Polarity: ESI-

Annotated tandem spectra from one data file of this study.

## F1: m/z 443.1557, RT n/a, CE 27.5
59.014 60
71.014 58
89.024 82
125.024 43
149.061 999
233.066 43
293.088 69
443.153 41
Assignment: Forsythenside L, C20H28O11, [M-H]-, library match (level 2). SMILES C(OC1OCC(O)C(O)C1O)C1OC(Oc2ccc(CC=C)cc2O)C(O)C(O)C1O Isomers are not excluded.
Peak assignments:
  59.014 C2H3O2-
  71.014 C3H3O2-
  89.024 C3H5O3-
  125.024 C6H5O3-
  149.061 C9H9O2-
  233.066 C9H13O7-
  293.088 C11H17O9-
  443.153 C20H27O11- precursor

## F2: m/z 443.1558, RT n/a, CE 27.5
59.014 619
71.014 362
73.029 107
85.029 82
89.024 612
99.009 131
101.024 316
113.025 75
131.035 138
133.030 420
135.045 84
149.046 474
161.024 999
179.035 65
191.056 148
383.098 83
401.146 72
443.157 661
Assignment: C20H27O11-; most likely C20H28O11 as [M-H]-. No structure assigned. (p = 0.72).
Peak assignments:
  59.014 C2H3O2-
  71.014 C3H3O2-
  73.029 C3H5O2-
  85.029 C4H5O2-
  89.024 C3H5O3-
  99.009 C4H3O3-
  101.024 C4H5O3-
  113.025 C5H5O3-
  131.035 C5H7O4-
  133.030 C8H5O2-
  135.045 C8H7O2-
  149.046 C5H9O5-
  161.024 C9H5O3-
  179.035 C9H7O4-
  191.056 C7H11O6-
  383.098 C17H19O10-
  401.146 C18H25O10-
  443.157 C20H27O11- precursor

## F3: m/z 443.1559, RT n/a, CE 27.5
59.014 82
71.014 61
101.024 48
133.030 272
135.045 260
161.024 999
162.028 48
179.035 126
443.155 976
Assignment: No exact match. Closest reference: Regaloside C, O=C(C=Cc1ccc(O)c(O)c1)OCC(O)COC1OC(CO)C(O)C(O)C1O ([M-H]- 415.1246), shifted by +28.0313 (+C2H4). Likely C20H28O11, observed as [M-H]-. The formula is firmer than the structure.
Peak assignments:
  59.014 C2H3O2-
  71.014 C3H3O2-
  101.024 C4H5O3-
  133.030 C8H5O2-
  135.045 C8H7O2-
  161.024 C9H5O3-
  179.035 C9H7O4-
  443.155 C20H27O11- precursor

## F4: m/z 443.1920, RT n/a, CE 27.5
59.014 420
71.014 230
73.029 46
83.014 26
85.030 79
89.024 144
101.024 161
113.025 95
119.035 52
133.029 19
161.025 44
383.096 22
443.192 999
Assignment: C21H31O10-; most likely C21H32O10 as [M-H]-. No structure assigned. Class: Prenol lipids. (p = 0.98).
Possible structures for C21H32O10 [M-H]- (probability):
  dihydrophaseic acid 4-O-glucoside, CC(C=CC1(O)C2(C)COC1(C)CC(OC1OC(CO)C(O)C(O)C1O)C2)=CC(=O)O (16%)
  other (84%)
Peak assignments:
  59.014 C2H3O2-
  71.014 C3H3O2-
  73.029 C3H5O2-
  83.014 C4H3O2-
  85.030 C4H5O2-
  89.024 C3H5O3-
  101.024 C4H5O3-
  113.025 C5H5O3-
  119.035 C4H7O4-
  133.029 C8H5O2-
  161.025 C9H5O3-
  443.192 C21H31O10- precursor

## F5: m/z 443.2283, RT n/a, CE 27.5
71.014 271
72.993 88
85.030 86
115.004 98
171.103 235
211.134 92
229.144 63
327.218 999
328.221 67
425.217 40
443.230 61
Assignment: C22H35O9-; most likely C22H36O9 as [M-H]-. No structure assigned. (p = 0.86).
Peak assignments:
  71.014 C3H3O2-
  72.993 C2HO3-
  85.030 C4H5O2-
  115.004 C4H3O4-
  171.103 C9H15O3-
  211.134 C12H19O3-
  229.144 C12H21O4-
  327.218 C18H31O5-
  443.230 C22H35O9- precursor

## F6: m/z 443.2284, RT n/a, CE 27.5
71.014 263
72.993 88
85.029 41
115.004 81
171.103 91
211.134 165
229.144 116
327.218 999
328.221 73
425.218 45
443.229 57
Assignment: C22H35O9-; most likely C22H36O9 as [M-H]-. No structure assigned. (p = 0.86).
Peak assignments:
  71.014 C3H3O2-
  72.993 C2HO3-
  85.029 C4H5O2-
  115.004 C4H3O4-
  171.103 C9H15O3-
  211.134 C12H19O3-
  229.144 C12H21O4-
  327.218 C18H31O5-
  425.218 C22H33O8-
  443.229 C22H35O9- precursor

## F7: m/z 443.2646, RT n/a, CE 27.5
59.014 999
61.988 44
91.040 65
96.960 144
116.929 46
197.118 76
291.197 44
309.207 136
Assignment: Ion formula C23H39O8-; adduct and structure open. (p = 0.95).
Peak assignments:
  59.014 C2H3O2-
  91.040 C3H7O3-
  197.118 C11H17O3-
  291.197 C18H27O3-
  309.207 C18H29O4-

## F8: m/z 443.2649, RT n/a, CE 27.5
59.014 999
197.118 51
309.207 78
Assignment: Ion formula C23H39O8-; adduct and structure open. (p = 0.95).
Peak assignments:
  59.014 C2H3O2-
  197.118 C11H17O3-

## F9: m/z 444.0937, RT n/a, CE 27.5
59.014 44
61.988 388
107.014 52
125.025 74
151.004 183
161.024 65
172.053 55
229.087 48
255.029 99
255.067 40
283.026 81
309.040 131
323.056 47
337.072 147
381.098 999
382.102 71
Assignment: Level 4: C21H18NO10-.
Peak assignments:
  59.014 C2H3O2-
  125.025 C6H5O3-
  161.024 C9H5O3-
  229.087 C14H13O3-
  255.067 C15H11O4-
  309.040 C17H9O6-
  337.072 C19H13O6-

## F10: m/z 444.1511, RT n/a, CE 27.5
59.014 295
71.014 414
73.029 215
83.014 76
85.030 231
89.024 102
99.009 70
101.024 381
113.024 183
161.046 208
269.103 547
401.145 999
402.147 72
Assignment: C19H26NO11-; most likely C19H27NO11 as [M-H]-. No structure assigned. (p = 0.85).
Peak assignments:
  59.014 C2H3O2-
  71.014 C3H3O2-
  73.029 C3H5O2-
  83.014 C4H3O2-
  85.030 C4H5O2-
  89.024 C3H5O3-
  99.009 C4H3O3-
  101.024 C4H5O3-
  113.024 C5H5O3-
  161.046 C6H9O5-
  269.103 C13H17O6-
  401.145 C18H25O10-

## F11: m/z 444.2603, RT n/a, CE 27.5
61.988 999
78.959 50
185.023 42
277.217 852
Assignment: Unknown.

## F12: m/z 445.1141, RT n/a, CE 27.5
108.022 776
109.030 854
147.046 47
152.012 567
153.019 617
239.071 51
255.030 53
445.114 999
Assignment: C22H21O10-; most likely C22H22O10 as [M-H]-. No structure assigned. Class: Organooxygen compounds. (p = 0.99).
Peak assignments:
  108.022 C6H4O2-•
  109.030 C6H5O2-
  147.046 C9H7O2-
  152.012 C7H4O4-•
  153.019 C7H5O4-
  239.071 C15H11O3-
  445.114 C22H21O10- precursor

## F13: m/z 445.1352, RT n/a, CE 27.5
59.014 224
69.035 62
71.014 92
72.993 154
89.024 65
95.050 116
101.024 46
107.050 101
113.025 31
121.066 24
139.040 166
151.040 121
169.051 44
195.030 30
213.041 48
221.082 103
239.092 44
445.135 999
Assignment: C19H25O12-; most likely C19H26O12 as [M-H]-. No structure assigned. (p = 1.00).
Possible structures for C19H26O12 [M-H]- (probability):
  C=CC1C(OC2OC(CO)C(O)C(O)C2O)OC=C(C(=O)O)C1C=CCC(O)C(=O)O (in silico) (16%)
  other (84%)
Peak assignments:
  59.014 C2H3O2-
  69.035 C4H5O-
  71.014 C3H3O2-
  72.993 C2HO3-
  89.024 C3H5O3-
  95.050 C6H7O-
  101.024 C4H5O3-
  107.050 C7H7O-
  113.025 C5H5O3-
  121.066 C8H9O-
  139.040 C7H7O3-
  151.040 C8H7O3-
  169.051 C8H9O4-
  195.030 C9H7O5-
  213.041 C9H9O6-
  221.082 C12H13O4-
  239.092 C12H15O5-
  445.135 C19H25O12- precursor

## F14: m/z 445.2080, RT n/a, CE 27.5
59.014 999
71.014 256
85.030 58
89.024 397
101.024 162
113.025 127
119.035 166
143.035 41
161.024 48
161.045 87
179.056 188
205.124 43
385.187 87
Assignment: C21H33O10-; most likely C21H34O10 as [M-H]-. No structure assigned. Class: Prenol lipids. (p = 0.72).
Possible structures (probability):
  CC(C=CC1(O)C(C)(C)CC(OC2OC(CO)C(O)C(O)C2O)CC1(C)O)=CC(=O)O as [M-H]- (5%)
  CC(=O)C=CC=C1C(C)(C)CC(OC2OC(CO)C(O)C(O)C2O)CC1(C)O as [M+HCOO]- (4%)
  CC(=CCC(COC1OC(CO)C(O)C(O)C1O)C(C)C(=O)O)CC1CC(C)C(=O)O1 as [M-H]- (3%)
  other (88%)
Peak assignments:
  59.014 C2H3O2-
  71.014 C3H3O2-
  85.030 C4H5O2-
  89.024 C3H5O3-
  101.024 C4H5O3-
  113.025 C5H5O3-
  119.035 C4H7O4-
  143.035 C6H7O4-
  161.024 C9H5O3-
  161.045 C6H9O5-
  179.056 C6H11O6-
  205.124 C13H17O2-
  385.187 C19H29O8-

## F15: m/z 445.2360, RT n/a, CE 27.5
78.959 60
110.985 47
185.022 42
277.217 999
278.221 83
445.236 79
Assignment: C22H38O7P-; most likely C22H39O7P as [M-H]-. No structure assigned. (p = 0.98).
Possible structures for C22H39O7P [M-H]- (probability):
  CCC=CCC=CCC=CCCCCCCCC(=O)OCC(O)COP(=O)(O)OC (in silico) (13%)
  CCC=CCC=CCC=CCCCCCCCC(=O)OC(CO)COP(=O)(O)OC (in silico) (4%)
  other (83%)
Peak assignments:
  78.959 O3P-
  110.985 CH4O4P-
  185.022 C4H10O6P-
  277.217 C18H29O2-
  445.236 C22H38O7P- precursor

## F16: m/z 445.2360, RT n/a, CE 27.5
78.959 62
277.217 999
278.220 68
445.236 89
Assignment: C22H38O7P-; most likely C22H39O7P as [M-H]-. No structure assigned. (p = 0.98).
Possible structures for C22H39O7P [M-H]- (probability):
  CCC=CCC=CCC=CCCCCCCCC(=O)OCC(O)COP(=O)(O)OC (in silico) (13%)
  CCC=CCC=CCC=CCCCCCCCC(=O)OC(CO)COP(=O)(O)OC (in silico) (4%)
  other (83%)
Peak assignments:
  78.959 O3P-
  277.217 C18H29O2-
  445.236 C22H38O7P- precursor

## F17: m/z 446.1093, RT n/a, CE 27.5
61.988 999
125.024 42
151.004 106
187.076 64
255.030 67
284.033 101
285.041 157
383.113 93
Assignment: Formula only (level 4): ion C21H20NO10-; adduct uncertain.
Peak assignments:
  125.024 C6H5O3-
  187.076 C12H11O2-
  284.033 C15H8O6-•
  285.041 C15H9O6-

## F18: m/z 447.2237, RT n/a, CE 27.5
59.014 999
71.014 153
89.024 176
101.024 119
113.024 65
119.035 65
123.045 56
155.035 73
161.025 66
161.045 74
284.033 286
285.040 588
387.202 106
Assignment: Ion formula C21H35O10-; adduct and structure open. (p = 1.00).
Peak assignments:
  59.014 C2H3O2-
  71.014 C3H3O2-
  89.024 C3H5O3-
  101.024 C4H5O3-
  113.024 C5H5O3-
  119.035 C4H7O4-
  123.045 C7H7O2-
  155.035 C7H7O4-
  161.025 C9H5O3-
  161.045 C6H9O5-
  387.202 C19H31O8-

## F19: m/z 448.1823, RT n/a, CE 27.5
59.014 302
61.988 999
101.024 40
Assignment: The ion is best explained as C19H30NO11-.
Peak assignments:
  59.014 C2H3O2-
  101.024 C4H5O3-

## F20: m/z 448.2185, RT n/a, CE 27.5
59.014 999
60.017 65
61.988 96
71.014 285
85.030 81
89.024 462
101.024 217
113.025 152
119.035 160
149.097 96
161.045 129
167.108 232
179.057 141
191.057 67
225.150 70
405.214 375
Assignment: Best ion formula, uncertain: C20H34NO10-. (p = 0.53).
Peak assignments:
  59.014 C2H3O2-
  71.014 C3H3O2-
  85.030 C4H5O2-
  89.024 C3H5O3-
  101.024 C4H5O3-
  113.025 C5H5O3-
  119.035 C4H7O4-
  149.097 C10H13O-
  167.108 C10H15O2-
  179.057 C6H11O6-
  191.057 C7H11O6-
  225.150 C13H21O3-
  405.214 C19H33O9-

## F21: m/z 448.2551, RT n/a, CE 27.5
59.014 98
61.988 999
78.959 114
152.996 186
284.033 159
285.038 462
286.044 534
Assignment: Not annotated.

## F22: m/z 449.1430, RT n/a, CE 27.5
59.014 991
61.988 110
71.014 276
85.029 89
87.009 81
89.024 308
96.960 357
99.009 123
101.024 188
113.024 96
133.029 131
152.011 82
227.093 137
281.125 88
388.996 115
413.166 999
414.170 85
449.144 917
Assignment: Ion formula C16H30ClO12-; adduct and structure open. (p = 0.98).
Peak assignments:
  59.014 C2H3O2-
  71.014 C3H3O2-
  85.029 C4H5O2-
  87.009 C3H3O3-
  89.024 C3H5O3-
  99.009 C4H3O3-
  101.024 C4H5O3-
  113.024 C5H5O3-
  133.029 C8H5O2-
  227.093 C11H15O5-
  281.125 C11H21O8-
  413.166 C16H29O12-
  449.144 C16H30ClO12- precursor

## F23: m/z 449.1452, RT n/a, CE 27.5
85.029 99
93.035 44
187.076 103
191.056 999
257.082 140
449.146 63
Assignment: C22H25O10-; most likely C22H26O10 as [M-H]-. No structure assigned. (p = 0.96).
Peak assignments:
  85.029 C4H5O2-
  93.035 C6H5O-
  187.076 C12H11O2-
  191.056 C7H11O6-
  257.082 C15H13O4-
  449.146 C22H25O10- precursor

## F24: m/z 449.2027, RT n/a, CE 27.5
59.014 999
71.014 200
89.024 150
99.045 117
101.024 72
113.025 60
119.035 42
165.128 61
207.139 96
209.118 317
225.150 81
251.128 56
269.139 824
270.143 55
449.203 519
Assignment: Ion formula C20H33O11-; adduct and structure open. (p = 1.00).
Peak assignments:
  59.014 C2H3O2-
  71.014 C3H3O2-
  89.024 C3H5O3-
  99.045 C5H7O2-
  101.024 C4H5O3-
  113.025 C5H5O3-
  119.035 C4H7O4-
  165.128 C11H17O-
  207.139 C13H19O2-
  209.118 C12H17O3-
  225.150 C13H21O3-
  251.128 C14H19O4-
  269.139 C14H21O5-
  449.203 C20H33O11- precursor

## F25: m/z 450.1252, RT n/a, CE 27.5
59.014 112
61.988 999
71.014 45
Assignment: The ion is best explained as C17H24NO13-.
Peak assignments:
  59.014 C2H3O2-
  71.014 C3H3O2-

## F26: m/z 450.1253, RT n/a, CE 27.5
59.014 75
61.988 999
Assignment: Level 4: C17H24NO13-.
Peak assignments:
  59.014 C2H3O2-

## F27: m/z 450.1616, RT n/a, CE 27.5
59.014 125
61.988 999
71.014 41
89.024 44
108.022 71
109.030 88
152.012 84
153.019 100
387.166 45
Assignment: Precursor ion composition C18H28NO12-; no structure assigned.
Peak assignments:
  59.014 C2H3O2-
  71.014 C3H3O2-
  89.024 C3H5O3-
  109.030 C6H5O2-
  153.019 C7H5O4-

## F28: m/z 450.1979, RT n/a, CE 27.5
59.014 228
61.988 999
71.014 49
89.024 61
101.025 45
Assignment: Precursor ion composition C19H32NO11-; no structure assigned.
Peak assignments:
  59.014 C2H3O2-
  71.014 C3H3O2-
  89.024 C3H5O3-
  101.025 C4H5O3-

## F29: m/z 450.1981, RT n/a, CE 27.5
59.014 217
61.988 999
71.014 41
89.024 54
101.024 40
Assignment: Precursor ion composition C19H32NO11-; no structure assigned.
Peak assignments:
  59.014 C2H3O2-
  71.014 C3H3O2-
  89.024 C3H5O3-
  101.024 C4H5O3-
